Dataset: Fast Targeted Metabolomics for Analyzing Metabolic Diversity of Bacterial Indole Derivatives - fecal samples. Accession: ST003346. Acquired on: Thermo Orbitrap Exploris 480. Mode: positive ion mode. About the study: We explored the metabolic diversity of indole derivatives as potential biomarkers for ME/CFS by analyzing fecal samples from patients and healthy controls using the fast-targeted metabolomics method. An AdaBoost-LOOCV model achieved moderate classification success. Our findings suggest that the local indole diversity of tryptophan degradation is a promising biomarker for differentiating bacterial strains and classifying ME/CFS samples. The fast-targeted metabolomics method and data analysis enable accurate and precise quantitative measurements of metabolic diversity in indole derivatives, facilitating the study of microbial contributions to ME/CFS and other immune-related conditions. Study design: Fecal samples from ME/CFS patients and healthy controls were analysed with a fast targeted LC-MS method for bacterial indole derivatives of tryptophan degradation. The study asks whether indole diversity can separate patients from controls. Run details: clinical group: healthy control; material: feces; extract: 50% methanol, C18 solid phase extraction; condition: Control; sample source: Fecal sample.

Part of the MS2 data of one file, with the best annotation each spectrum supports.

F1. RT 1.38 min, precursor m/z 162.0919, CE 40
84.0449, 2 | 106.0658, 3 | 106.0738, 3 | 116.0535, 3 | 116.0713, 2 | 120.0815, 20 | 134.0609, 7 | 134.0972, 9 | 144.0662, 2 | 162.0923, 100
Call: Composition C10H12NO+; not identified further.
Peak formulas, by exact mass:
  84.0449 C4H6NO+ loss of C6H6
  106.0658 C7H8N+ loss of C3H4O
  120.0815 C8H10N+ loss of C2H2O
  134.0609 C8H8NO+ loss of C2H4
  134.0972 C9H12N+ loss of CO
  162.0923 C10H12NO+ precursor

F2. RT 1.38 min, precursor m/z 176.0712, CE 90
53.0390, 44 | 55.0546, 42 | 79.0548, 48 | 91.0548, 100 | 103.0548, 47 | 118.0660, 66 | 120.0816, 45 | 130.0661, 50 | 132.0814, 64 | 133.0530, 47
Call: Composition C10H10NO2+; not identified further.
Peak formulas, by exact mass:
  53.0390 C4H5+ loss of C6H5NO2
  55.0546 C4H7+ loss of C6H3NO2
  79.0548 C6H7+ loss of C4H3NO2
  91.0548 C7H7+ loss of C3H3NO2
  103.0548 C8H7+ loss of C2H3NO2
  118.0660 C8H8N+ loss of C2H2O2
  120.0816 C8H10N+ loss of C2O2
  130.0661 C9H8N+ loss of CH2O2
  132.0814 C9H10N+ loss of CO2
  133.0530 C8H7NO+•

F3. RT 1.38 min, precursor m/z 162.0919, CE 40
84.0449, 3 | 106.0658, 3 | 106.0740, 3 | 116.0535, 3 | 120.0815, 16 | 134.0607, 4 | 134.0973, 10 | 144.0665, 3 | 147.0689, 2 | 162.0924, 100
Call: Composition C10H12NO+; not identified further.
Peak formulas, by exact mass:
  84.0449 C4H6NO+ loss of C6H6
  106.0658 C7H8N+ loss of C3H4O
  120.0815 C8H10N+ loss of C2H2O
  134.0607 C8H8NO+ loss of C2H4
  134.0973 C9H12N+ loss of CO
  147.0689 C9H9NO+•
  162.0924 C10H12NO+ precursor

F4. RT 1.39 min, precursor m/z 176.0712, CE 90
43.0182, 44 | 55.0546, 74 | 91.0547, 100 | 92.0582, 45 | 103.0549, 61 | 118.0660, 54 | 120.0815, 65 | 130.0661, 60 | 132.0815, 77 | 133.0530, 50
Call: Composition C10H10NO2+; not identified further.
Peak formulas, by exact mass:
  43.0182 C2H3O+ loss of C8H7NO
  55.0546 C4H7+ loss of C6H3NO2
  91.0547 C7H7+ loss of C3H3NO2
  103.0549 C8H7+ loss of C2H3NO2
  118.0660 C8H8N+ loss of C2H2O2
  120.0815 C8H10N+ loss of C2O2
  130.0661 C9H8N+ loss of CH2O2
  132.0815 C9H10N+ loss of CO2
  133.0530 C8H7NO+•

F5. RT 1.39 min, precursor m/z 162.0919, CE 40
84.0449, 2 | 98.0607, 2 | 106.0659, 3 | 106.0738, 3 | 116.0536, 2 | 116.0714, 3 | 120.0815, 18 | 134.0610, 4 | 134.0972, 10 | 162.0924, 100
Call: Composition C10H12NO+; not identified further.
Peak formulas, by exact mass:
  84.0449 C4H6NO+ loss of C6H6
  98.0607 C5H8NO+ loss of C5H4
  106.0659 C7H8N+ loss of C3H4O
  120.0815 C8H10N+ loss of C2H2O
  134.0610 C8H8NO+ loss of C2H4
  134.0972 C9H12N+ loss of CO
  162.0924 C10H12NO+ precursor

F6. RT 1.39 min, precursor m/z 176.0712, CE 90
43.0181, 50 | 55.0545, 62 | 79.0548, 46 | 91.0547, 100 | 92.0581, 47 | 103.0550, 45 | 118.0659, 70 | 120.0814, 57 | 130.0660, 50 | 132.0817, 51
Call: Composition C10H10NO2+; not identified further.
Peak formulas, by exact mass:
  43.0181 C2H3O+ loss of C8H7NO
  55.0545 C4H7+ loss of C6H3NO2
  79.0548 C6H7+ loss of C4H3NO2
  91.0547 C7H7+ loss of C3H3NO2
  103.0550 C8H7+ loss of C2H3NO2
  118.0659 C8H8N+ loss of C2H2O2
  120.0814 C8H10N+ loss of C2O2
  130.0660 C9H8N+ loss of CH2O2
  132.0817 C9H10N+ loss of CO2

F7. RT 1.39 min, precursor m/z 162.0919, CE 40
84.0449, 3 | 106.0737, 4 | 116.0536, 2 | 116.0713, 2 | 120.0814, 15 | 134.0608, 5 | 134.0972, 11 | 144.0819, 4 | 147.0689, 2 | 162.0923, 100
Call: Composition C10H12NO+; not identified further.
Peak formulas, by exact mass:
  84.0449 C4H6NO+ loss of C6H6
  120.0814 C8H10N+ loss of C2H2O
  134.0608 C8H8NO+ loss of C2H4
  134.0972 C9H12N+ loss of CO
  144.0819 C10H10N+ loss of H2O
  147.0689 C9H9NO+•
  162.0923 C10H12NO+ precursor

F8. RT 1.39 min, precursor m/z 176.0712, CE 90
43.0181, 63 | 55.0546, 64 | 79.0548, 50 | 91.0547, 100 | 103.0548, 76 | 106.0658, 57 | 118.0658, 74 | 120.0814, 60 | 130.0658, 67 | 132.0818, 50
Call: Ion C10H10NO2+, likely [M+H]+ of C10H9NO2; structure open.
Peak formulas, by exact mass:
  43.0181 C2H3O+ loss of C8H7NO
  55.0546 C4H7+ loss of C6H3NO2
  79.0548 C6H7+ loss of C4H3NO2
  91.0547 C7H7+ loss of C3H3NO2
  103.0548 C8H7+ loss of C2H3NO2
  106.0658 C7H8N+ loss of C3H2O2
  118.0658 C8H8N+ loss of C2H2O2
  120.0814 C8H10N+ loss of C2O2
  130.0658 C9H8N+ loss of CH2O2
  132.0818 C9H10N+ loss of CO2
Structure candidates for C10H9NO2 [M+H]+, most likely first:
  7-Amino-4-methylcoumarin, Cc1cc(=O)oc2cc(N)ccc12 0.12
  none of these 0.88

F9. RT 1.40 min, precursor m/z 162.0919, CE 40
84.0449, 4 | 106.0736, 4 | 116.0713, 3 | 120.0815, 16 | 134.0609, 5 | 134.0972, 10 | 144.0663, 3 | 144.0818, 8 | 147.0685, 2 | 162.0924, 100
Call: Composition C10H12NO+; not identified further.
Peak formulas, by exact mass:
  84.0449 C4H6NO+ loss of C6H6
  120.0815 C8H10N+ loss of C2H2O
  134.0609 C8H8NO+ loss of C2H4
  134.0972 C9H12N+ loss of CO
  144.0818 C10H10N+ loss of H2O
  147.0685 C9H9NO+•
  162.0924 C10H12NO+ precursor

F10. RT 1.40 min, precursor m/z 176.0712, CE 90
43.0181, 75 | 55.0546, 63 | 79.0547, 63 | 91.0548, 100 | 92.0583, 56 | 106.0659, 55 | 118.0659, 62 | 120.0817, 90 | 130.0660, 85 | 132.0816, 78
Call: Ion C10H10NO2+, likely [M+H]+ of C10H9NO2; structure open.
Peak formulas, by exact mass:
  43.0181 C2H3O+ loss of C8H7NO
  55.0546 C4H7+ loss of C6H3NO2
  79.0547 C6H7+ loss of C4H3NO2
  91.0548 C7H7+ loss of C3H3NO2
  106.0659 C7H8N+ loss of C3H2O2
  118.0659 C8H8N+ loss of C2H2O2
  120.0817 C8H10N+ loss of C2O2
  130.0660 C9H8N+ loss of CH2O2
  132.0816 C9H10N+ loss of CO2
Structure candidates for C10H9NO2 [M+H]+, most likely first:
  7-Amino-4-methylcoumarin, Cc1cc(=O)oc2cc(N)ccc12 0.16
  6-amino-4-methylchromen-2-one, Cc1cc(=O)oc2ccc(N)cc12 0.03
  2,5-dimethyl-1H-indole-4,7-dione, CC1=CC(=O)c2[nH]c(C)cc2C1=O 0.03
  none of these 0.78

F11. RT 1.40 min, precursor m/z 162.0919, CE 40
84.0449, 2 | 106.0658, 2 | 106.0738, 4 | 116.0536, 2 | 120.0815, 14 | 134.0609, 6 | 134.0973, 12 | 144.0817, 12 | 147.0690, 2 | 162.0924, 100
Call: Composition C10H12NO+; not identified further.
Peak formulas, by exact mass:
  84.0449 C4H6NO+ loss of C6H6
  106.0658 C7H8N+ loss of C3H4O
  120.0815 C8H10N+ loss of C2H2O
  134.0609 C8H8NO+ loss of C2H4
  134.0973 C9H12N+ loss of CO
  144.0817 C10H10N+ loss of H2O
  147.0690 C9H9NO+•
  162.0924 C10H12NO+ precursor

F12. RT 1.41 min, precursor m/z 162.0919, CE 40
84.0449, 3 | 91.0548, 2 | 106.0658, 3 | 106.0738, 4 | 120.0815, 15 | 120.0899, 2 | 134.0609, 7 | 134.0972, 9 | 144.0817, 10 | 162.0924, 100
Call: Composition C10H12NO+; not identified further.
Peak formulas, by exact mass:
  84.0449 C4H6NO+ loss of C6H6
  91.0548 C7H7+ loss of C3H5NO
  106.0658 C7H8N+ loss of C3H4O
  120.0815 C8H10N+ loss of C2H2O
  134.0609 C8H8NO+ loss of C2H4
  134.0972 C9H12N+ loss of CO
  144.0817 C10H10N+ loss of H2O
  162.0924 C10H12NO+ precursor

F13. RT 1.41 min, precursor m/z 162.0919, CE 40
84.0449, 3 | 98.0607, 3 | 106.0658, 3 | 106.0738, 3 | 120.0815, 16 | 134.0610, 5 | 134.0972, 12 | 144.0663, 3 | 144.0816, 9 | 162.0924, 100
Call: Composition C10H12NO+; not identified further.
Peak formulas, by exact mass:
  84.0449 C4H6NO+ loss of C6H6
  98.0607 C5H8NO+ loss of C5H4
  106.0658 C7H8N+ loss of C3H4O
  120.0815 C8H10N+ loss of C2H2O
  134.0610 C8H8NO+ loss of C2H4
  134.0972 C9H12N+ loss of CO
  144.0816 C10H10N+ loss of H2O
  162.0924 C10H12NO+ precursor

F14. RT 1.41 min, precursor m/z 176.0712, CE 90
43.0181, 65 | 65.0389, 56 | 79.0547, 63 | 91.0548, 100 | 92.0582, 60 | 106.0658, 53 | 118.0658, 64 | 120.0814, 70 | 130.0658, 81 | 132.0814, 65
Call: Composition C10H10NO2+; not identified further.
Peak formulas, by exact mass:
  43.0181 C2H3O+ loss of C8H7NO
  65.0389 C5H5+ loss of C5H5NO2
  79.0547 C6H7+ loss of C4H3NO2
  91.0548 C7H7+ loss of C3H3NO2
  106.0658 C7H8N+ loss of C3H2O2
  118.0658 C8H8N+ loss of C2H2O2
  120.0814 C8H10N+ loss of C2O2
  130.0658 C9H8N+ loss of CH2O2
  132.0814 C9H10N+ loss of CO2

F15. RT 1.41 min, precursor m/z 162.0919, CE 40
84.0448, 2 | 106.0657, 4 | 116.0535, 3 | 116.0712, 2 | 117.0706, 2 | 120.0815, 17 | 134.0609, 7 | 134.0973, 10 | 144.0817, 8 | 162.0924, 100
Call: Composition C10H12NO+; not identified further.
Peak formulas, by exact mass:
  84.0448 C4H6NO+ loss of C6H6
  106.0657 C7H8N+ loss of C3H4O
  117.0706 C9H9+ loss of CH3NO
  120.0815 C8H10N+ loss of C2H2O
  134.0609 C8H8NO+ loss of C2H4
  134.0973 C9H12N+ loss of CO
  144.0817 C10H10N+ loss of H2O
  162.0924 C10H12NO+ precursor

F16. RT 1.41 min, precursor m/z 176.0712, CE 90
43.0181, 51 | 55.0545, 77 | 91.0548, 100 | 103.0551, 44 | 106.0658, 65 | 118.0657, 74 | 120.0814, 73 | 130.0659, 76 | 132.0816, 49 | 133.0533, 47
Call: Composition C10H10NO2+; not identified further.
Peak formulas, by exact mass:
  43.0181 C2H3O+ loss of C8H7NO
  55.0545 C4H7+ loss of C6H3NO2
  91.0548 C7H7+ loss of C3H3NO2
  103.0551 C8H7+ loss of C2H3NO2
  106.0658 C7H8N+ loss of C3H2O2
  118.0657 C8H8N+ loss of C2H2O2
  120.0814 C8H10N+ loss of C2O2
  130.0659 C9H8N+ loss of CH2O2
  132.0816 C9H10N+ loss of CO2
  133.0533 C8H7NO+•

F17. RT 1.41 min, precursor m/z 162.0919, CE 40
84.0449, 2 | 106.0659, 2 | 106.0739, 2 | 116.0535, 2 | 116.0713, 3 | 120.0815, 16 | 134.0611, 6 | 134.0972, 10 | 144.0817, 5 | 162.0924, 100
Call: Composition C10H12NO+; not identified further.
Peak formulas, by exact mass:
  84.0449 C4H6NO+ loss of C6H6
  106.0659 C7H8N+ loss of C3H4O
  120.0815 C8H10N+ loss of C2H2O
  134.0611 C8H8NO+ loss of C2H4
  134.0972 C9H12N+ loss of CO
  144.0817 C10H10N+ loss of H2O
  162.0924 C10H12NO+ precursor

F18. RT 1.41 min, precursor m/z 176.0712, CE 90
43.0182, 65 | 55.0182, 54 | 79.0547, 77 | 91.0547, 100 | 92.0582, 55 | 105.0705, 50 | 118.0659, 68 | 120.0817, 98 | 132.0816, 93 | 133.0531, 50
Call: Composition C10H10NO2+; not identified further.
Peak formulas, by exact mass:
  43.0182 C2H3O+ loss of C8H7NO
  55.0182 C3H3O+ loss of C7H7NO
  79.0547 C6H7+ loss of C4H3NO2
  91.0547 C7H7+ loss of C3H3NO2
  105.0705 C8H9+ loss of C2HNO2
  118.0659 C8H8N+ loss of C2H2O2
  120.0817 C8H10N+ loss of C2O2
  132.0816 C9H10N+ loss of CO2
  133.0531 C8H7NO+•

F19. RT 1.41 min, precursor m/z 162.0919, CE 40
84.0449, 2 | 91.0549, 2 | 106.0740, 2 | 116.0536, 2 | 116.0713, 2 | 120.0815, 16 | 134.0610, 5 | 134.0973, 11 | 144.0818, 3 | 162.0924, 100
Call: Composition C10H12NO+; not identified further.
Peak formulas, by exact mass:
  84.0449 C4H6NO+ loss of C6H6
  91.0549 C7H7+ loss of C3H5NO
  120.0815 C8H10N+ loss of C2H2O
  134.0610 C8H8NO+ loss of C2H4
  134.0973 C9H12N+ loss of CO
  144.0818 C10H10N+ loss of H2O
  162.0924 C10H12NO+ precursor

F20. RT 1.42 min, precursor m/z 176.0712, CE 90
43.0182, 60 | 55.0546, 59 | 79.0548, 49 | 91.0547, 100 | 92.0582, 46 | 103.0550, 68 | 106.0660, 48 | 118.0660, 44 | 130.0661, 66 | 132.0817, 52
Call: Composition C10H10NO2+; not identified further.
Peak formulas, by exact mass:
  43.0182 C2H3O+ loss of C8H7NO
  55.0546 C4H7+ loss of C6H3NO2
  79.0548 C6H7+ loss of C4H3NO2
  91.0547 C7H7+ loss of C3H3NO2
  103.0550 C8H7+ loss of C2H3NO2
  106.0660 C7H8N+ loss of C3H2O2
  118.0660 C8H8N+ loss of C2H2O2
  130.0661 C9H8N+ loss of CH2O2
  132.0817 C9H10N+ loss of CO2
